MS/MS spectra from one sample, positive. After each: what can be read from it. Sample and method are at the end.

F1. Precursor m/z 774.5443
- DOMINANT: 385.2748 [C25H37O3+]
- MAJOR: 633.5237; 390.2773 [C20H41NO4P+]; 184.0737 [C5H15NO4P+]
- MINOR: 508.2821 [C27H43NO6P+]; 185.0768
- TRACE: 756.5349 [C45H75NO6P+ (loss of H2O)]; 186.0777
Result: Composition C45H77NO7P+; not identified further. Class: Glycerophospholipids. Observed at 6.6 min.

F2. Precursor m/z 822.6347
- DOMINANT: 822.6329 [C48H89NO7P+ (precursor)]
- MINOR: 764.6050 [C46H85O6P+•]; 184.0737 [C5H15NO4P+]
- TRACE: 763.6033 [C46H84O6P+ (loss of C2H5NO)]; 763.5248; 639.5286; 185.0766
Result: Level 3: PC O-40:5 | C48H88NO7P | [M+H]+. Observed at 7.1 min.

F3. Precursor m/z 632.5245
- DOMINANT: 632.5239 [C39H70NO5+ (precursor)]; 337.2734 [C21H37O3+]
- MAJOR: 615.4969 [C39H67O5+ (loss of NH3)]; 597.4851; 335.2581 [C21H35O3+]
- MINOR: 261.2214 [C18H29O+]
- TRACE: 339.2905; 243.2102 [C18H27+]
Result: diacylglycerol; DG 18:2_18:3; C39H66O5; [M+NH4]+. Double-bond positions are not determined. Observed at 6.9 min.

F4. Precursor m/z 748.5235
- DOMINANT: 359.2587 [C23H35O3+]; 184.0733 [C5H15NO4P+]
- MAJOR: 607.5082 [C41H67O3+]; 390.2763 [C20H41NO4P+]; 185.0768
- MINOR: 482.2662 [C25H41NO6P+]; 388.2610 [C20H39NO4P+]; 361.2729 [C23H37O3+]; 186.0785
- TRACE: 730.5206 [C43H73NO6P+ (loss of H2O)]
Result: Composition C43H75NO7P+; not identified further. Class: Glycerophospholipids. Observed at 6.3 min.

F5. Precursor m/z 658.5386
- DOMINANT: 658.5376 [C41H72NO5+ (precursor)]
- MAJOR: 641.5110; 623.4999; 339.2882 [C21H39O3+]; 337.2736 [C21H37O3+]
- MINOR: 361.2725 [C23H37O3+]; 359.2591 [C23H35O3+]; 287.2358 [C20H31O+]
- TRACE: 285.2186; 269.2281 [C20H29+]; 267.2099 [C20H27+]; 203.1777; 201.1629 [C15H21+]; 185.1311
Result: Fragments are those of a diacylglycerol. Mass fits DG 38:6, C41H68O5, as [M+NH4]+. Observed at 7.2 min.

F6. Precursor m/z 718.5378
- DOMINANT: 577.5183 [C37H69O4+]; 184.0733 [C5H15NO4P+]
- TRACE: 478.3275
Result: Composition C39H77NO8P+; not identified further. Class: Glycerophospholipids. Observed at 6.8 min.

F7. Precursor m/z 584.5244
- DOMINANT: 549.4872 [C35H65O4+ (loss of H2O + NH3)]
- MAJOR: 584.5216 [C35H70NO5+ (precursor)]
- MINOR: 339.2893 [C21H39O3+]; 313.2726 [C19H37O3+]; 311.2585 [C19H35O3+]; 285.2435 [C17H33O3+]
- TRACE: 567.4979 [C35H67O5+ (loss of NH3)]
Result: Level 3: DG 32:1 | C35H66O5 | [M+NH4]+. Observed at 7.4 min.

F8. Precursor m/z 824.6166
- DOMINANT: 824.6154 [C47H87NO8P+ (precursor)]
- MINOR: 813.6176; 812.6108; 184.0730 [C5H15NO4P+]
- TRACE: 814.6205; 777.5284; 776.5237; 775.5168; 652.5350; 651.5292; 185.0766
Result: The ion is best explained as C47H87NO8P+. Observed at 7.0 min.

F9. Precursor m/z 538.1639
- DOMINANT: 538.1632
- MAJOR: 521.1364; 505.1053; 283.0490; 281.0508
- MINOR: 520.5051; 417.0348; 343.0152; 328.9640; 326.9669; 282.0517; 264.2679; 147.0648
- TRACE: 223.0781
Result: No confident match or formula. Observed at 6.8 min.

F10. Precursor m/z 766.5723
- DOMINANT: 766.5713 [C44H81NO7P+ (precursor)]
- MAJOR: 625.5184; 184.0728 [C5H15NO4P+]
- MINOR: 526.3293 [C28H49NO6P+]
- TRACE: 764.1297; 480.3449 [C24H51NO6P+]; 339.2903 [C21H39O3+]; 125.0000 [C2H6O4P+]
Result: [M+H]+ of PC O-36:5, C44H80NO7P (rule-based lipid annotation). Observed at 6.4 min.

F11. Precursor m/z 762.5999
- DOMINANT: 762.5992 [C42H85NO8P+ (precursor)]
- MINOR: 184.0737 [C5H15NO4P+]
- TRACE: 760.1703; 510.3565 [C25H53NO7P+]; 492.3453; 185.0749; 184.9628; 125.0008 [C2H6O4P+]; 86.0984
Result: Fragments are those of a phosphatidylcholine. Mass fits PC 34:0, C42H84NO8P, as [M+H]+. Observed at 7.1 min.

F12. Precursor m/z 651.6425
- DOMINANT: 534.5239 [C35H68NO2+]
- MAJOR: 552.5330 [C35H70NO3+ (loss of C6H13N)]; 264.2697 [C18H34N+]
- MINOR: 651.6382 [C41H83N2O3+ (precursor)]; 516.5134
- TRACE: 282.2779; 252.2696
Result: Lipid Cer 41:2;O2 (C41H79NO3, [M+NH4]+); chains and positions are not fixed. Observed at 7.1 min.

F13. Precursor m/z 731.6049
- DOMINANT: 731.6037 [C41H84N2O6P+ (precursor)]; 184.0728 [C5H15NO4P+]
- MINOR: 729.2721; 713.5952 [C41H82N2O5P+ (loss of H2O)]; 125.0000 [C2H6O4P+]
- TRACE: 86.0978
Result: Fragments are those of a sphingomyelin. Mass fits SM 36:1;O2, C41H83N2O6P, as [M+H]+. Observed at 6.4 min.

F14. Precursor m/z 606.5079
- DOMINANT: 606.5134 [C37H68NO5+ (precursor)]
- MAJOR: 589.4827 [C37H65O5+ (loss of NH3)]; 571.4747 [C37H63O4+ (loss of H2O + NH3)]; 285.2417 [C17H33O3+]
- MINOR: 337.2670; 333.2495; 313.2775 [C22H35N+•]; 269.2236; 259.2037
- TRACE: 361.2657; 335.2701; 287.2418; 243.2068; 135.1186
Result: Composition C37H68NO5+; not identified further. Observed at 6.9 min.

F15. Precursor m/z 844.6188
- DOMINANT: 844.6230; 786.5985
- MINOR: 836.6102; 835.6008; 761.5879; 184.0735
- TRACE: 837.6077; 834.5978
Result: Not annotated. Observed at 6.7 min.

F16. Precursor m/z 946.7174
- DOMINANT: 946.7131 [C52H100NO13+ (precursor)]; 928.7020; 604.6005 [C40H78NO2+]
- MINOR: 622.6118 [C40H80NO3+]; 586.5900; 264.2680 [C18H34N+]
- TRACE: 886.6352; 766.6542 [C46H88NO7+]
Result: [M+H]+ of C52H99NO13. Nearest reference: Hex2Cer 18:1;O2/22:0; the fit is partial. Observed at 7.6 min.

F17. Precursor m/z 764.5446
- DOMINANT: 579.5339 [C37H71O4+]
- MAJOR: 764.5402 [C40H79NO10P+ (precursor)]
- MINOR: 623.5020 [C34H72O7P+]
Result: Composition C40H79NO10P+; not identified further. Class: Glycerophospholipids. Observed at 6.3 min.

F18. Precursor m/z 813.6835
- DOMINANT: 813.6804 [C47H94N2O6P+ (precursor)]
- MAJOR: 184.0728 [C5H15NO4P+]
- MINOR: 795.6722 [C47H92N2O5P+ (loss of H2O)]
- TRACE: 811.0884; 185.1677; 184.9618; 125.0000 [C2H6O4P+]; 86.0983
Result: Lipid: SM 42:2;O2 (C47H93N2O6P, [M+H]+). Observed at 7.6 min.

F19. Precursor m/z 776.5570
- DOMINANT: 776.5582 [C45H79NO7P+ (precursor)]
- MAJOR: 385.2734
- MINOR: 635.5410 [C43H71O3+]; 392.2924 [C20H43NO4P+]
- TRACE: 508.2827 [C27H43NO6P+]; 307.2980; 184.0731 [C5H15NO4P+]
Result: Composition C45H79NO7P+; not identified further. Observed at 7.2 min.

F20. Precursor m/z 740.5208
- DOMINANT: 599.5019 [C39H67O4+]
- MAJOR: 740.5201 [C41H75NO8P+ (precursor)]
- MINOR: 313.2739 [C19H37O3+]
Result: Composition C41H75NO8P+; not identified further. Observed at 6.3 min.

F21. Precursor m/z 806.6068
- DOMINANT: 786.5975; 184.0734 [C5H15NO4P+]
- TRACE: 502.3295
Result: The ion is best explained as C47H85NO7P+. Observed at 6.8 min.

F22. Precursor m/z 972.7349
- DOMINANT: 972.7344 [C54H102NO13+ (precursor)]; 954.7217 [C54H100NO12+ (loss of H2O)]; 630.6170 [C42H80NO2+]
- MINOR: 648.6265; 612.6023; 264.2683 [C18H34N+]
- TRACE: 792.6811
Result: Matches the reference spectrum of Hex2Cer 18:1;O2/24:1: C54H101NO13, ion [M+H]+. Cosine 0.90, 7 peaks. Observed at 7.6 min.

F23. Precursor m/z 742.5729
- DOMINANT: 742.5727 [C42H81NO7P+ (precursor)]
- MAJOR: 184.0729 [C5H15NO4P+]
- MINOR: 601.5189 [C39H69O4+]; 502.3289 [C26H49NO6P+]
- TRACE: 740.2064; 480.3440 [C24H51NO6P+]; 125.0005 [C2H6O4P+]; 86.0979
Result: Lipid: PC O-34:3 (C42H80NO7P, [M+H]+). Observed at 6.5 min.

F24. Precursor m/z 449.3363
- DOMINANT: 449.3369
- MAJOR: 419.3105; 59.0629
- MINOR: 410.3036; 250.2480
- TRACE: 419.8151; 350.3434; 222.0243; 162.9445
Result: Unassigned. Observed at 7.4 min.

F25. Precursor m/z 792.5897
- DOMINANT: 792.5879 [C46H83NO7P+ (precursor)]
- MINOR: 734.5695; 651.5338; 184.0735 [C5H15NO4P+]
- TRACE: 790.0583; 607.5563
Result: ether phosphatidylcholine; PC O-38:6; C46H82NO7P; [M+H]+. Only the total of carbons and double bonds is known. Observed at 6.5 min.

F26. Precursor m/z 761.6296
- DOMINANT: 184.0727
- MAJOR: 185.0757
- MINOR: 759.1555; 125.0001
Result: Not annotated. Observed at 6.7 min.

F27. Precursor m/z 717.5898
- DOMINANT: 717.5875 [C40H82N2O6P+ (precursor)]; 184.0728 [C5H15NO4P+]
- MINOR: 715.3004; 699.5784 [C40H80N2O5P+ (loss of H2O)]; 125.0000 [C2H6O4P+]
- TRACE: 86.0978
Result: Lipid: SM 35:1;O2 (C40H81N2O6P, [M+H]+). Observed at 6.1 min.

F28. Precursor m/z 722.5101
- DOMINANT: 722.5104 [C41H73NO7P+ (precursor)]
- MAJOR: 359.2572 [C23H35O3+]
- MINOR: 581.4907; 364.2603 [C18H39NO4P+]
- TRACE: 704.4948; 482.2631; 362.2453; 361.2723 [C23H37O3+]; 279.2678 [C19H35O+]; 266.2830; 184.0751 [C12H10NO+]; 131.0850
Result: Ion C41H73NO7P+, likely [M+H]+ of C41H72NO7P; structure open. Observed at 6.3 min.

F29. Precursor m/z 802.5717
- DOMINANT: 385.2738; 184.0737 [C5H15NO4P+]
- MAJOR: 661.5578 [C45H73O3+]; 418.3073 [C22H45NO4P+]
- MINOR: 797.6275; 796.6128; 794.6142; 786.6482; 785.6420; 744.5890; 743.5613; 186.0784; 185.0767
- TRACE: 800.0510
Result: Composition C47H81NO7P+; not identified further. Class: Glycerophospholipids. Observed at 7.2 min.

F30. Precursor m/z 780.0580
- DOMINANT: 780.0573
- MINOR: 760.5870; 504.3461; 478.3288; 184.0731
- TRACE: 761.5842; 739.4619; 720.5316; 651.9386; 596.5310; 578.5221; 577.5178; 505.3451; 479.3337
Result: No annotation. Observed at 6.6 min.

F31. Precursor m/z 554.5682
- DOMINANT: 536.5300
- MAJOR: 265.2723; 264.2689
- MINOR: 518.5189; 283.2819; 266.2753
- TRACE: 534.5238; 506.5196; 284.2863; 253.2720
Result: No annotation. Observed at 7.1 min.

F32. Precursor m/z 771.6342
- DOMINANT: 771.6313 [C44H88N2O6P+ (precursor)]
- MAJOR: 184.0732 [C5H15NO4P+]
- MINOR: 630.5453
- TRACE: 753.6296 [C44H86N2O5P+ (loss of H2O)]; 629.5406; 628.5381
Result: SM 39:2;O2, C44H87N2O6P, [M+H]+; sphingomyelin by its class-specific fragments. Observed at 6.9 min.

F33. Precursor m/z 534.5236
- DOMINANT: 534.5240 [C35H68NO2+ (precursor)]; 264.2684 [C18H34N+]
- MINOR: 516.5139 [C35H66NO+ (loss of H2O)]; 504.5120 [C34H66NO+ (loss of CH2O)]; 282.2795 [C18H36NO+]; 252.2689 [C17H34N+]
- TRACE: 270.2791
Result: Composition C35H68NO2+; not identified further. Observed at 7.1 min.

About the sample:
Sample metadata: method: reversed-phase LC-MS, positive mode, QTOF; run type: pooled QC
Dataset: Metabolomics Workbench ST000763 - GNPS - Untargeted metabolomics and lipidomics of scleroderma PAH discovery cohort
